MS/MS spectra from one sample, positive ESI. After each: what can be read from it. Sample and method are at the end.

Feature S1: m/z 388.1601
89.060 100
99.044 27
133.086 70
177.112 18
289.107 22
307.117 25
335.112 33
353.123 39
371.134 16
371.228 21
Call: C17H26NO9+; most likely C17H22O9 as [M+NH4]+. No structure assigned. Retention time: 3.3 min.
Fragment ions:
  m/z 89.060 C4H9O2+
  m/z 99.044 C5H7O2+
  m/z 133.086 C6H13O3+
  m/z 177.112 C8H17O4+
  m/z 289.107 C16H17O5+ loss of CH9NO4
  m/z 307.117 C16H19O6+ loss of CH7NO3
  m/z 335.112 C17H19O7+ loss of 2 H2O + NH3
  m/z 353.123 C17H21O8+ loss of H2O + NH3
  m/z 371.134 C17H23O9+ loss of NH3

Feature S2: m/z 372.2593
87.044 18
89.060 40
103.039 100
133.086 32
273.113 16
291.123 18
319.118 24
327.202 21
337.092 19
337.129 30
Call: C16H38NO8+; most likely C16H34O8 as [M+NH4]+. No structure assigned. Retention time: 3.3 min.
Fragment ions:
  m/z 87.044 C4H7O2+
  m/z 89.060 C4H9O2+
  m/z 103.039 C4H7O3+
  m/z 133.086 C6H13O3+
  m/z 327.202 C14H31O8+ loss of C2H7N

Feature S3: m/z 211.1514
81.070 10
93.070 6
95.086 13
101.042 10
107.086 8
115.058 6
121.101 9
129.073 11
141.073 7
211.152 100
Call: Composition C13H23S+; not identified further. Retention time: 3.3 min.
Fragment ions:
  m/z 81.070 C6H9+
  m/z 93.070 C7H9+
  m/z 95.086 C7H11+
  m/z 101.042 C5H9S+
  m/z 107.086 C8H11+
  m/z 115.058 C6H11S+ loss of C7H12
  m/z 121.101 C9H13+ loss of C4H10S
  m/z 129.073 C7H13S+ loss of C6H10
  m/z 141.073 C8H13S+ loss of C5H10
  m/z 211.152 C13H23S+ precursor

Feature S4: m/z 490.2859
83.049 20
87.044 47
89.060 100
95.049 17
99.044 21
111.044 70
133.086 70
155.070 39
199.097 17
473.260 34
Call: C20H44NO12+; most likely C20H40O12 as [M+NH4]+. No structure assigned. Retention time: 3.3 min.
Fragment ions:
  m/z 83.049 C5H7O+
  m/z 87.044 C4H7O2+
  m/z 89.060 C4H9O2+
  m/z 95.049 C6H7O+
  m/z 99.044 C5H7O2+
  m/z 111.044 C6H7O2+
  m/z 133.086 C6H13O3+
  m/z 155.070 C8H11O3+
  m/z 199.097 C10H15O4+
  m/z 473.260 C20H41O12+ loss of NH3

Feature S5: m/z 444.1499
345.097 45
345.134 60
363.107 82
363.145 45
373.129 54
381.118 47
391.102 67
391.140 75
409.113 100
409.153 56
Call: C19H26NO11+; most likely C19H22O11 as [M+NH4]+. No structure assigned. Retention time: 3.3 min.
Fragment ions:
  m/z 345.097 C18H17O7+ loss of CH9NO4
  m/z 363.107 C18H19O8+ loss of CH7NO3
  m/z 381.118 C18H21O9+ loss of CH5NO2
  m/z 391.102 C19H19O9+ loss of 2 H2O + NH3
  m/z 409.113 C19H21O10+ loss of H2O + NH3

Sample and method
Source given for the study: environmental samples
MS platform: Q Exactive
Study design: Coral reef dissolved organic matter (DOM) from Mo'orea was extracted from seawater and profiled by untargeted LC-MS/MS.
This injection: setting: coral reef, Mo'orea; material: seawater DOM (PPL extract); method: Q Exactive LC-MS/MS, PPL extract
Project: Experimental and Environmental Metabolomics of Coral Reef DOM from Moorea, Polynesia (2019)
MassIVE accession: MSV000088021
